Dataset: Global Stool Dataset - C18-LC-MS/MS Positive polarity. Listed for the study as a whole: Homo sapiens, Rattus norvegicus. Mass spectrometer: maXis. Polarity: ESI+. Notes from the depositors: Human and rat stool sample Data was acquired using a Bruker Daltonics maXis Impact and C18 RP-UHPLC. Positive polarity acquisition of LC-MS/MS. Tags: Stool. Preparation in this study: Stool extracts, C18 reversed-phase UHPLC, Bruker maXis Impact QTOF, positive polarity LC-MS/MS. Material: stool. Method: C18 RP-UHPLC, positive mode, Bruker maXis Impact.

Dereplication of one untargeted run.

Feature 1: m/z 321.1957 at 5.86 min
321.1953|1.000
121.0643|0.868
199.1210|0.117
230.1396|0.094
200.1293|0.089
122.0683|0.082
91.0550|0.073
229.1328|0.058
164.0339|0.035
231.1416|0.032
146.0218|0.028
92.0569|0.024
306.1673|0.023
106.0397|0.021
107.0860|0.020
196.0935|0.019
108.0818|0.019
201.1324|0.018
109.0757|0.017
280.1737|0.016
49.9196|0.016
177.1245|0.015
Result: Ion formula C21H25N2O+; adduct and structure open. (p = 0.99).
Peak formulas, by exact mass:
91.0550 = C7H7+
121.0643 = C8H9O+
199.1210 = C13H15N2+
229.1328 = C14H17N2O+ loss of C7H8
321.1953 = precursor

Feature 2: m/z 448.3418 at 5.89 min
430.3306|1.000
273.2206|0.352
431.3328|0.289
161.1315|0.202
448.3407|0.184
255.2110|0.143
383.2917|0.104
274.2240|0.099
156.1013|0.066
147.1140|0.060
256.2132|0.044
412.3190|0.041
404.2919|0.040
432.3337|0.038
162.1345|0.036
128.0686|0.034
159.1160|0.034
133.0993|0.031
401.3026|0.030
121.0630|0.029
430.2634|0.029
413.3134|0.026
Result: Ion formula C27H46NO4+; adduct and structure open. Likely class: Steroids and steroid derivatives. (p = 1.00).
Peak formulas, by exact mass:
156.1013 = C8H14NO2+
161.1315 = C12H17+
255.2110 = C19H27+
273.2206 = C19H29O+
383.2917 = C26H39O2+ loss of CH7NO2
412.3190 = C27H42NO2+ loss of 2 H2O
430.3306 = C27H44NO3+ loss of H2O
448.3407 = precursor

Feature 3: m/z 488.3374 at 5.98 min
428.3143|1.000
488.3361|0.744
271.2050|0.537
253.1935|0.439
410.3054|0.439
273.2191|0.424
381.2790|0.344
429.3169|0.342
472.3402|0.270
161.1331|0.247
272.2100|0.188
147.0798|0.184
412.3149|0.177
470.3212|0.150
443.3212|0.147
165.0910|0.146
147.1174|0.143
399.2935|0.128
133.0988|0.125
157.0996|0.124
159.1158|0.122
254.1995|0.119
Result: Ion C29H46NO5+, likely [M+H]+ of C29H45NO5; structure open. Likely class: Steroids and steroid derivatives. (p = 0.91).
Peak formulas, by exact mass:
147.0798 = C10H11O+
147.1174 = C11H15+
157.0996 = C12H13+
159.1158 = C12H15+
161.1331 = C12H17+
165.0910 = C10H13O2+
253.1935 = C19H25+
271.2050 = C19H27O+
273.2191 = C19H29O+
381.2790 = C26H37O2+
410.3054 = C27H40NO2+ loss of C2H6O3
428.3143 = C27H42NO3+ loss of C2H4O2
488.3361 = precursor

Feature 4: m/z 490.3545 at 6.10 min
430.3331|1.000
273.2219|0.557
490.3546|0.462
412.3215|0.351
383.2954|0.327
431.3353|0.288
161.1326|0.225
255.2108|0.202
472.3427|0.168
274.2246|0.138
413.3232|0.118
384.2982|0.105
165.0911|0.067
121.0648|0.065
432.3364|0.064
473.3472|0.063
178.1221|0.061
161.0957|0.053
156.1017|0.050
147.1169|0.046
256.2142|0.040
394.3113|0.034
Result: Ion C29H48NO5+, likely [M+H]+ of C29H47NO5; structure open. Likely class: Steroids and steroid derivatives. (p = 0.94).
Structure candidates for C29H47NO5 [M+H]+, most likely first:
CC(=O)OC1CC(CO)CNC12OC1CC3C4CCC5CC(O)CCC5(C)C4CCC3(C)C1C2C (in silico) (0.15)
CC(=O)OC1CCC2(C)C(CCC3C2CCC2(C)C3CC3OC4(NCC(CO)CC4O)C(C)C32)C1 (in silico) (0.03)
none of these (0.82)
Peak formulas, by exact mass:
121.0648 = C8H9O+
147.1169 = C11H15+
156.1017 = C8H14NO2+
161.0957 = C11H13O+
161.1326 = C12H17+
165.0911 = C10H13O2+
178.1221 = C11H16NO+
255.2108 = C19H27+
273.2219 = C19H29O+
383.2954 = C26H39O2+
412.3215 = C27H42NO2+ loss of C2H6O3
430.3331 = C27H44NO3+ loss of C2H4O2
472.3427 = C29H46NO4+ loss of H2O
490.3546 = precursor

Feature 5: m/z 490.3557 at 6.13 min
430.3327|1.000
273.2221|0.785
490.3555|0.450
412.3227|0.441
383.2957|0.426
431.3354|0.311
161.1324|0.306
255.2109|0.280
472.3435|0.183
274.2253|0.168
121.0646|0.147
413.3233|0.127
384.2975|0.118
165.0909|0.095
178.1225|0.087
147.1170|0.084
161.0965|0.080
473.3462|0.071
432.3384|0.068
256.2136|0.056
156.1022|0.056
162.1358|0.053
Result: Ion C29H48NO5+, likely [M+H]+ of C29H47NO5; structure open. Likely class: Steroids and steroid derivatives. (p = 0.94).
Structure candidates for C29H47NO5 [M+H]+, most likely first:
CC(=O)OC1CC(CO)CNC12OC1CC3C4CCC5CC(O)CCC5(C)C4CCC3(C)C1C2C (in silico) (0.15)
CC(=O)OC1CCC2(C)C(CCC3C2CCC2(C)C3CC3OC4(NCC(CO)CC4O)C(C)C32)C1 (in silico) (0.03)
none of these (0.82)
Peak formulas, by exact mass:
121.0646 = C8H9O+
147.1170 = C11H15+
156.1022 = C8H14NO2+
161.0965 = C11H13O+
161.1324 = C12H17+
165.0909 = C10H13O2+
178.1225 = C11H16NO+
255.2109 = C19H27+
273.2221 = C19H29O+
383.2957 = C26H39O2+
412.3227 = C27H42NO2+ loss of C2H6O3
430.3327 = C27H44NO3+ loss of C2H4O2
472.3435 = C29H46NO4+ loss of H2O
490.3555 = precursor

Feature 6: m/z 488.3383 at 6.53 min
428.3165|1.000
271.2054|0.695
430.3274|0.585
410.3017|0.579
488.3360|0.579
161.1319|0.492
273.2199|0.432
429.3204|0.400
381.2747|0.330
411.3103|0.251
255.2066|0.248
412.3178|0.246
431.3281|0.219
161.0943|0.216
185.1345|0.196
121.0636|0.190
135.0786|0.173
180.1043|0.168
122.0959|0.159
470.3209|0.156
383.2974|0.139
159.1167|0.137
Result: Ion C29H46NO5+, likely [M+H]+ of C29H45NO5; structure open. Likely class: Steroids and steroid derivatives. (p = 0.90).
Structure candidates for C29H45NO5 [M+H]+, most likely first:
CC(=O)OC1CCC2(C)C(CCC3C2CCC2(C)C3CC3OC4(OCC(C)CC4=NO)C(C)C32)C1 (0.17)
CC(=O)OC1CCC2(C)C(CCC3C2CCC2(C)C3CC3OC4(CC(C)CO4)C(=NO)C(C)C32)C1 (0.05)
none of these (0.78)
Peak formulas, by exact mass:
121.0636 = C8H9O+
122.0959 = C8H12N+
159.1167 = C12H15+
161.1319 = C12H17+
271.2054 = C19H27O+
273.2199 = C19H29O+
411.3103 = C24H43O5+ loss of C5H3N
428.3165 = C27H42NO3+ loss of C2H4O2
430.3274 = C27H44NO3+ loss of C2H2O2
488.3360 = precursor

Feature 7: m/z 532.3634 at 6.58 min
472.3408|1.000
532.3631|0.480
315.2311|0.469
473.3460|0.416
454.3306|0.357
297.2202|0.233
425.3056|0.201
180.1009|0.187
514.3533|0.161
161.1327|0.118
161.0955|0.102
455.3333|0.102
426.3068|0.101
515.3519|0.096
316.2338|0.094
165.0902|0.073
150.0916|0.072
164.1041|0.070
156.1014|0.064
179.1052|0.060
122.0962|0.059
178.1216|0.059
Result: Best ion formula, uncertain: C31H50NO6+. (p = 0.66).
Peak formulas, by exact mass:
122.0962 = C8H12N+
150.0916 = C9H12NO+
156.1014 = C8H14NO2+
161.0955 = C11H13O+
161.1327 = C12H17+
165.0902 = C10H13O2+
178.1216 = C11H16NO+
179.1052 = C11H15O2+
180.1009 = C10H14NO2+
297.2202 = C21H29O+
315.2311 = C21H31O2+
425.3056 = C28H41O3+
454.3306 = C29H44NO3+ loss of C2H6O3
472.3408 = C29H46NO4+ loss of C2H4O2
514.3533 = C31H48NO5+ loss of H2O
532.3631 = precursor

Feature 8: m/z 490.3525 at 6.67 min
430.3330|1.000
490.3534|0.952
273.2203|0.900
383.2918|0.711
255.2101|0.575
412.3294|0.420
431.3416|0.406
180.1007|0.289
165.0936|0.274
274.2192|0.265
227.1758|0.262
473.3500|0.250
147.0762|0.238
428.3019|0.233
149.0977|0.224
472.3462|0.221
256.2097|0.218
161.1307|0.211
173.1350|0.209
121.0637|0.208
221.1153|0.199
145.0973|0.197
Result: Ion formula C29H48NO5+; adduct and structure open. (p = 0.90).
Peak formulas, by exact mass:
121.0637 = C8H9O+
180.1007 = C10H14NO2+
221.1153 = C13H17O3+
255.2101 = C19H27+
273.2203 = C19H29O+
383.2918 = C26H39O2+
430.3330 = C27H44NO3+ loss of C2H4O2
490.3534 = precursor

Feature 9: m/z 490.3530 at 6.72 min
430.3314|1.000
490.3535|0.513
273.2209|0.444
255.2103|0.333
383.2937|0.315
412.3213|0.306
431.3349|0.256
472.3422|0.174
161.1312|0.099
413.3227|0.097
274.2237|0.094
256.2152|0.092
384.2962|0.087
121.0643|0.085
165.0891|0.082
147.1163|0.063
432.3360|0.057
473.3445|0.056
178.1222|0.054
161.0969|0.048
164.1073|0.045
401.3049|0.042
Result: Ion C29H48NO5+, likely [M+H]+ of C29H47NO5; structure open. Likely class: Steroids and steroid derivatives. (p = 0.94).
Structure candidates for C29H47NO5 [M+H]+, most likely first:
CC(=O)OC1CC(CO)CNC12OC1CC3C4CCC5CC(O)CCC5(C)C4CCC3(C)C1C2C (in silico) (0.15)
CC(=O)OC1CCC2(C)C(CCC3C2CCC2(C)C3CC3OC4(NCC(CO)CC4O)C(C)C32)C1 (in silico) (0.03)
none of these (0.82)
Peak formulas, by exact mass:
121.0643 = C8H9O+
147.1163 = C11H15+
161.0969 = C11H13O+
161.1312 = C12H17+
164.1073 = C10H14NO+
178.1222 = C11H16NO+
255.2103 = C19H27+
273.2209 = C19H29O+
383.2937 = C26H39O2+
401.3049 = C26H41O3+ loss of C3H7NO2
412.3213 = C27H42NO2+ loss of C2H6O3
430.3314 = C27H44NO3+ loss of C2H4O2
472.3422 = C29H46NO4+ loss of H2O
490.3535 = precursor

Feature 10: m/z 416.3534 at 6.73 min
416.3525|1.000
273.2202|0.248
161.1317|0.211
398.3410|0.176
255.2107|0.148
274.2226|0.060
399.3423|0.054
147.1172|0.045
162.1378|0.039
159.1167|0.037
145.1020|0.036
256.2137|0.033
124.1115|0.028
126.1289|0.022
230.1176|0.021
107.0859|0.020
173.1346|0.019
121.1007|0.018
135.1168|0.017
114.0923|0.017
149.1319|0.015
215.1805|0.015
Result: Formula C27H45NO2, ion [M+H]+. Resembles Tomatidine (CC1CCC2(NC1)OC1CC3C4CCC5CC(O)CCC5(C)C4CCC3(C)C1C2C) but not peak for peak; possibly an isomer. (Lipids and lipid-like molecules > Steroids and steroid derivatives).
Peak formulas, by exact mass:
107.0859 = C8H11+
114.0923 = C6H12NO+
124.1115 = C8H14N+
135.1168 = C10H15+
145.1020 = C11H13+
147.1172 = C11H15+
159.1167 = C12H15+
161.1317 = C12H17+
255.2107 = C19H27+
273.2202 = C19H29O+
398.3410 = C27H44NO+ loss of H2O
416.3525 = precursor

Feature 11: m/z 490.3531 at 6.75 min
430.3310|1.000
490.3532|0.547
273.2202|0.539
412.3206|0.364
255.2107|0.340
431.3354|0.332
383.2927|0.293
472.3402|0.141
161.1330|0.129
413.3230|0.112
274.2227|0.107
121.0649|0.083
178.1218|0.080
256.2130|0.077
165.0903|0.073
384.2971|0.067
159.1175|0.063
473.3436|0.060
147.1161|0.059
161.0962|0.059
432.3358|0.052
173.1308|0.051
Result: Ion C29H48NO5+, likely [M+H]+ of C29H47NO5; structure open. Likely class: Steroids and steroid derivatives. (p = 0.94).
Structure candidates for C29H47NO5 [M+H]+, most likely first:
CC(=O)OC1CC(CO)CNC12OC1CC3C4CCC5CC(O)CCC5(C)C4CCC3(C)C1C2C (in silico) (0.15)
CC(=O)OC1CCC2(C)C(CCC3C2CCC2(C)C3CC3OC4(NCC(CO)CC4O)C(C)C32)C1 (in silico) (0.03)
none of these (0.82)
Peak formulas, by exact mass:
121.0649 = C8H9O+
147.1161 = C11H15+
159.1175 = C12H15+
161.0962 = C11H13O+
161.1330 = C12H17+
165.0903 = C10H13O2+
173.1308 = C13H17+
178.1218 = C11H16NO+
255.2107 = C19H27+
273.2202 = C19H29O+
383.2927 = C26H39O2+
412.3206 = C27H42NO2+ loss of C2H6O3
430.3310 = C27H44NO3+ loss of C2H4O2
472.3402 = C29H46NO4+ loss of H2O
490.3532 = precursor

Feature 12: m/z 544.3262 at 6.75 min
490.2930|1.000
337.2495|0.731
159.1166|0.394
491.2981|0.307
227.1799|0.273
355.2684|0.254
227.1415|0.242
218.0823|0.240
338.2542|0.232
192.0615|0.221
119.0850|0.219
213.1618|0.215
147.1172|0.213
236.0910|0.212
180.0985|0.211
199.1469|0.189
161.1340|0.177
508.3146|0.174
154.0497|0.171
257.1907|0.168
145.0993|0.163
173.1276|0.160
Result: Ion C31H46NO7+, likely [M+H]+ of C31H45NO7; structure open. Likely class: Steroids and steroid derivatives. (p = 0.93).
Structure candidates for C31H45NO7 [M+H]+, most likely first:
CC(CCC(=O)Nc1ccc(O)c(C(=O)O)c1)C1CCC2C3C(O)CC4CC(O)CCC4(C)C3CC(O)C12C (in silico) (0.19)
none of these (0.81)
Peak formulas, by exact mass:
119.0850 = C9H11+
147.1172 = C11H15+
154.0497 = C7H8NO3+
159.1166 = C12H15+
199.1469 = C15H19+
213.1618 = C16H21+
218.0823 = C12H12NO3+
227.1415 = C16H19O+
227.1799 = C17H23+
236.0910 = C12H14NO4+
257.1907 = C18H25O+
337.2495 = C24H33O+
490.2930 = C31H40NO4+ loss of 3 H2O

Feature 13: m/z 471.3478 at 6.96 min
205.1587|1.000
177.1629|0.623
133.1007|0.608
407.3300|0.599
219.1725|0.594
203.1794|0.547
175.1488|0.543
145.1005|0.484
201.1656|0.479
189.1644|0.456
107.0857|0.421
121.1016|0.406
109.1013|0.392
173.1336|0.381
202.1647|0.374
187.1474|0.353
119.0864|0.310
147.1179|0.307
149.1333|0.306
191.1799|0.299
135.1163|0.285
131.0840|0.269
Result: Ion formula C30H47O4+; adduct and structure open. Likely class: Prenol lipids. (p = 1.00).
Peak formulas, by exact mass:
107.0857 = C8H11+
109.1013 = C8H13+
119.0864 = C9H11+
121.1016 = C9H13+
131.0840 = C10H11+
133.1007 = C10H13+
135.1163 = C10H15+
145.1005 = C11H13+
149.1333 = C11H17+
175.1488 = C13H19+
177.1629 = C13H21+
187.1474 = C14H19+
189.1644 = C14H21+
191.1799 = C14H23+
203.1794 = C15H23+
205.1587 = C14H21O+
219.1725 = C15H23O+
407.3300 = C29H43O+ loss of CH2O2 + H2O

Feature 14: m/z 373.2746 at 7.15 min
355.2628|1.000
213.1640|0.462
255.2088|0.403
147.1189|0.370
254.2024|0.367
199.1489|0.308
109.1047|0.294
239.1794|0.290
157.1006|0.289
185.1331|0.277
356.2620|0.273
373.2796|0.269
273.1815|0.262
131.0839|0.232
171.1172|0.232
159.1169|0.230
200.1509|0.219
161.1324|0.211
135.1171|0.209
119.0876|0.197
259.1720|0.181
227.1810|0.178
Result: Ion formula C24H37O3+; adduct and structure open. (p = 1.00).
Peak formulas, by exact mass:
135.1171 = C10H15+
157.1006 = C12H13+
159.1169 = C12H15+
161.1324 = C12H17+
171.1172 = C13H15+
185.1331 = C14H17+
199.1489 = C15H19+
213.1640 = C16H21+
239.1794 = C18H23+
255.2088 = C19H27+
355.2628 = C24H35O2+ loss of H2O

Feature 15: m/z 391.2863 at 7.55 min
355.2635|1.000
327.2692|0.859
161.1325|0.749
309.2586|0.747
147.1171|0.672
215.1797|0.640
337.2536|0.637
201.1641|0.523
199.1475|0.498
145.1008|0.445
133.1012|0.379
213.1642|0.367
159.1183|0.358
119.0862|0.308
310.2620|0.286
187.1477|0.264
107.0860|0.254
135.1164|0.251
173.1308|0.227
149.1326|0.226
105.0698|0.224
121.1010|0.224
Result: Neutral formula C24H38O4 ([M+H]+); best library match 12-Ketolithocholic acid, SMILES CC(CCC(=O)O)C1CCC2C3CCC4CC(O)CCC4(C)C3CC(=O)C12C.
Peak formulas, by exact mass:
105.0698 = C8H9+
107.0860 = C8H11+
119.0862 = C9H11+
121.1010 = C9H13+
133.1012 = C10H13+
135.1164 = C10H15+
145.1008 = C11H13+
147.1171 = C11H15+
149.1326 = C11H17+
161.1325 = C12H17+
173.1308 = C13H17+
187.1477 = C14H19+
199.1475 = C15H19+
201.1641 = C15H21+
213.1642 = C16H21+
215.1797 = C16H23+
309.2586 = C23H33+ loss of CH6O4
327.2692 = C23H35O+ loss of CH2O2 + H2O
337.2536 = C24H33O+ loss of 3 H2O
355.2635 = C24H35O2+ loss of 2 H2O

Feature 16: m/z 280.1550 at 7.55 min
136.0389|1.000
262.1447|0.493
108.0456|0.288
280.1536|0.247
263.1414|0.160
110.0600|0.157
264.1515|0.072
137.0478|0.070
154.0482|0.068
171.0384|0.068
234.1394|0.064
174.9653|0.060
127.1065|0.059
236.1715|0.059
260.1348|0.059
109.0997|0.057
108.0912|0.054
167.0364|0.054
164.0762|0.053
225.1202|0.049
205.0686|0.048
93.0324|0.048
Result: Ion formula C15H22NO4+; adduct and structure open. Likely class: Benzene and substituted derivatives. (p = 0.99).
Peak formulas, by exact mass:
93.0324 = C6H5O+
109.0997 = C8H13+
110.0600 = C6H8NO+
136.0389 = C7H6NO2+
262.1447 = C15H20NO3+ loss of H2O
280.1536 = precursor

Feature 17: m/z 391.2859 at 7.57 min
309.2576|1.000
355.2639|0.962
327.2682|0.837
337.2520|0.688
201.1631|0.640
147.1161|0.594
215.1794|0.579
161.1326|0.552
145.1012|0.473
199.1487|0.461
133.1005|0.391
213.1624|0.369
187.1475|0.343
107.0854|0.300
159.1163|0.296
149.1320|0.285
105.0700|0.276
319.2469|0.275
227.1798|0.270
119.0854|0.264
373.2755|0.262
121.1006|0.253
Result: [M+H]+ of 12-Ketolithocholic acid (C24H38O4); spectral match. CC(CCC(=O)O)C1CCC2C3CCC4CC(O)CCC4(C)C3CC(=O)C12C. Compound class: Lipids and lipid-like molecules > Steroids and steroid derivatives.
Peak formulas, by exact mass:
105.0700 = C8H9+
107.0854 = C8H11+
119.0854 = C9H11+
121.1006 = C9H13+
133.1005 = C10H13+
145.1012 = C11H13+
147.1161 = C11H15+
149.1320 = C11H17+
159.1163 = C12H15+
161.1326 = C12H17+
187.1475 = C14H19+
199.1487 = C15H19+
201.1631 = C15H21+
213.1624 = C16H21+
215.1794 = C16H23+
227.1798 = C17H23+
309.2576 = C23H33+ loss of CH6O4
327.2682 = C23H35O+ loss of CH2O2 + H2O
337.2520 = C24H33O+ loss of 3 H2O
355.2639 = C24H35O2+ loss of 2 H2O
373.2755 = C24H37O3+ loss of H2O

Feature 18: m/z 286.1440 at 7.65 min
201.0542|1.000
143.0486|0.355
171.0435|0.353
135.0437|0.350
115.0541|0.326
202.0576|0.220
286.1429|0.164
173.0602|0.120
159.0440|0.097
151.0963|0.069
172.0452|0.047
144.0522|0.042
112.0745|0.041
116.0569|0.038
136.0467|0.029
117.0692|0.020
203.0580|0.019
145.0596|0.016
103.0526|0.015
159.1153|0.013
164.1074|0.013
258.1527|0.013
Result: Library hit: Piperine; C17H19NO3; [M+H]+; O=C(C=CC=Cc1ccc2c(c1)OCO2)N1CCCCC1. Class: Alkaloids and derivatives.
Peak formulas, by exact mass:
112.0745 = C6H10NO+ (piece *C(=O)N1CCCCC1)
115.0541 = C9H7+
117.0692 = C9H9+
135.0437 = C8H7O2+
143.0486 = C10H7O+
159.0440 = C10H7O2+
171.0435 = C11H7O2+
173.0602 = C11H9O2+ (piece *C=CC=Cc1ccc2c(c1)OCO2)
201.0542 = C12H9O3+ (piece *C(=O)C=CC=Cc1ccc2c(c1)OCO2)
286.1429 = precursor

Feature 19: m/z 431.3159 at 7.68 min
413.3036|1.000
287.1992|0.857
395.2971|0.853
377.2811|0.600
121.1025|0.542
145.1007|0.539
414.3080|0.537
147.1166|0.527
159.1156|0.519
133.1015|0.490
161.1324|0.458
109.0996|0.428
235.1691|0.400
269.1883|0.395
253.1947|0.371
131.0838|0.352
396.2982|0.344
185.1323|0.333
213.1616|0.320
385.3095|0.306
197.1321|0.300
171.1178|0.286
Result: Ion formula C27H43O4+; adduct and structure open. Likely class: Steroids and steroid derivatives. (p = 1.00).
Peak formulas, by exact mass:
109.0996 = C8H13+
133.1015 = C10H13+
145.1007 = C11H13+
147.1166 = C11H15+
159.1156 = C12H15+
161.1324 = C12H17+
171.1178 = C13H15+
185.1323 = C14H17+
197.1321 = C15H17+
213.1616 = C16H21+
235.1691 = C15H23O2+
253.1947 = C19H25+
269.1883 = C19H25O+
287.1992 = C19H27O2+
377.2811 = C27H37O+ loss of 3 H2O
385.3095 = C26H41O2+ loss of CH2O2
413.3036 = C27H41O3+ loss of H2O

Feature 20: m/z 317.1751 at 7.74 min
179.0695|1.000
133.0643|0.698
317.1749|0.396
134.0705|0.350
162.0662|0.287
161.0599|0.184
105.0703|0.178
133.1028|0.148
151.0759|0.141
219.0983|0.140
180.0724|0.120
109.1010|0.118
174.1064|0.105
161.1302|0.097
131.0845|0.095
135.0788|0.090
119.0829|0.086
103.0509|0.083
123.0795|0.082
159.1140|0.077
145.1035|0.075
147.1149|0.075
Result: Ion formula C19H25O4+; adduct and structure open. (p = 0.99).
Peak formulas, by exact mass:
105.0703 = C8H9+
109.1010 = C8H13+
123.0795 = C8H11O+
131.0845 = C10H11+
133.0643 = C9H9O+
151.0759 = C9H11O2+
161.0599 = C10H9O2+
179.0695 = C10H11O3+
317.1749 = precursor

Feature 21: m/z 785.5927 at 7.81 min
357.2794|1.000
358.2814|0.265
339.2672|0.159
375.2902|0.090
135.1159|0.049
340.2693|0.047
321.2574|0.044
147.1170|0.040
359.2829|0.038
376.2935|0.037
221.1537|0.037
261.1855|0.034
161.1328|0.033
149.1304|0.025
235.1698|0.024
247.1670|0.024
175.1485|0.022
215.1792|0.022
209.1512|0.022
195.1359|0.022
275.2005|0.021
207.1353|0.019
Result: Ion formula C48H81O8+; adduct and structure open. Likely class: Steroids and steroid derivatives. (p = 1.00).
Structure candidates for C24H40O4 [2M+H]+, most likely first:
ChenoDeoxyCholic acid, CC(CCC(=O)O)C1CCC2C3C(O)CC4CC(O)CCC4(C)C3CCC12C (0.30)
Hyodeoxycholic acid, CC(CCC(=O)O)C1CCC2C3CC(O)C4CC(O)CCC4(C)C3CCC12C (0.06)
none of these (0.64)
Peak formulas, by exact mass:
135.1159 = C10H15+
147.1170 = C11H15+
321.2574 = C24H33+
339.2672 = C24H35O+
357.2794 = C24H37O2+
375.2902 = C24H39O3+

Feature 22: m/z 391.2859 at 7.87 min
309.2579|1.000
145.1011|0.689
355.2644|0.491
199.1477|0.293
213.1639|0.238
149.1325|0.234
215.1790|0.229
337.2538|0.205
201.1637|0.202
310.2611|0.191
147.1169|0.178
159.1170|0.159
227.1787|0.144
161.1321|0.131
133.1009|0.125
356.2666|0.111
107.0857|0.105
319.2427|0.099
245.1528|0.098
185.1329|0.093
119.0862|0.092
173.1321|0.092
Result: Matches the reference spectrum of 12-Ketolithocholic acid. Formula C24H38O4, ion [M+H]+, structure CC(CCC(=O)O)C1CCC2C3CCC4CC(O)CCC4(C)C3CC(=O)C12C. Regioisomers cannot be ruled out by MS2. Belongs to Lipids and lipid-like molecules > Steroids and steroid derivatives.
Peak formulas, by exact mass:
107.0857 = C8H11+
119.0862 = C9H11+
133.1009 = C10H13+
145.1011 = C11H13+
147.1169 = C11H15+
149.1325 = C11H17+
159.1170 = C12H15+
161.1321 = C12H17+
173.1321 = C13H17+
185.1329 = C14H17+
199.1477 = C15H19+
201.1637 = C15H21+
213.1639 = C16H21+
215.1790 = C16H23+
227.1787 = C17H23+
245.1528 = C16H21O2+
309.2579 = C23H33+ loss of CH6O4
319.2427 = C24H31+ loss of H8O4
337.2538 = C24H33O+ loss of 3 H2O
355.2644 = C24H35O2+ loss of 2 H2O

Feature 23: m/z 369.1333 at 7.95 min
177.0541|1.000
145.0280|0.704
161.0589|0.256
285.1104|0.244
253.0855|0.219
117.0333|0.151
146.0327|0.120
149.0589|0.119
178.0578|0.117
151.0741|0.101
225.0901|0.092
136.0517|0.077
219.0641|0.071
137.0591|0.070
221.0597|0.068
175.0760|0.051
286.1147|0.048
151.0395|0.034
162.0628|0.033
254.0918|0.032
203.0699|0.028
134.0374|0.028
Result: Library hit: curcumin; C21H20O6; [M+H]+; COc1cc(C=CC(=O)CC(=O)C=Cc2ccc(O)c(OC)c2)ccc1O. Ambiguous: COc1cc(C=CC(=O)C=C(O)C=Cc2ccc(O)c(OC)c2)ccc1O fits too.
Peak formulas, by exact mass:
117.0333 = C8H5O+
137.0591 = C8H9O2+
145.0280 = C9H5O2+
149.0589 = C9H9O2+
151.0741 = C9H11O2+
161.0589 = C10H9O2+
175.0760 = C11H11O2+
177.0541 = C10H9O3+
219.0641 = C12H11O4+
221.0597 = C15H9O2+
225.0901 = C15H13O2+
253.0855 = C16H13O3+
285.1104 = C17H17O4+ loss of C4H4O2

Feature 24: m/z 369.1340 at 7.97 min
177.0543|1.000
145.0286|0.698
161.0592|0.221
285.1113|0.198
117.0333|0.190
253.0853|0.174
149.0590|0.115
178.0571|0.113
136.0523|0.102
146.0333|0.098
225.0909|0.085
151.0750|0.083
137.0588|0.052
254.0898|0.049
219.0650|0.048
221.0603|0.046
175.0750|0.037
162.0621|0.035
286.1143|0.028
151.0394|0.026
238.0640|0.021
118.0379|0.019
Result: Neutral formula C21H20O6 ([M+H]+); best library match curcumin, SMILES COc1cc(C=CC(=O)CC(=O)C=Cc2ccc(O)c(OC)c2)ccc1O. Ambiguous: COc1ccc(C=CC(=O)CC(=O)C=Cc2cccc(O)c2OC)cc1O fits too.
Peak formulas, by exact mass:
117.0333 = C8H5O+
137.0588 = C8H9O2+
145.0286 = C9H5O2+
149.0590 = C9H9O2+
151.0750 = C9H11O2+
161.0592 = C10H9O2+
175.0750 = C11H11O2+
177.0543 = C10H9O3+
219.0650 = C12H11O4+
221.0603 = C15H9O2+
225.0909 = C15H13O2+
253.0853 = C16H13O3+
285.1113 = C17H17O4+ loss of C4H4O2

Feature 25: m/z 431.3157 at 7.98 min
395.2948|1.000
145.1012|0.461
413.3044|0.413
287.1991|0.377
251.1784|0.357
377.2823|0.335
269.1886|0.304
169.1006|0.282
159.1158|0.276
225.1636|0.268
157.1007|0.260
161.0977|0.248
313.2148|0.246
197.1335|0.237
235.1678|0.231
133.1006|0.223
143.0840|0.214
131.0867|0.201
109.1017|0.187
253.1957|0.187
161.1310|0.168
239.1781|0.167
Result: Ion formula C27H43O4+; adduct and structure open. (p = 1.00).
Peak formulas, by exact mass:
109.1017 = C8H13+
133.1006 = C10H13+
143.0840 = C11H11+
145.1012 = C11H13+
157.1007 = C12H13+
159.1158 = C12H15+
161.1310 = C12H17+
169.1006 = C13H13+
197.1335 = C15H17+
225.1636 = C17H21+
235.1678 = C15H23O2+
239.1781 = C18H23+
253.1957 = C19H25+
269.1886 = C19H25O+
287.1991 = C19H27O2+
313.2148 = C21H29O2+
377.2823 = C27H37O+ loss of 3 H2O
395.2948 = C27H39O2+ loss of 2 H2O
413.3044 = C27H41O3+ loss of H2O
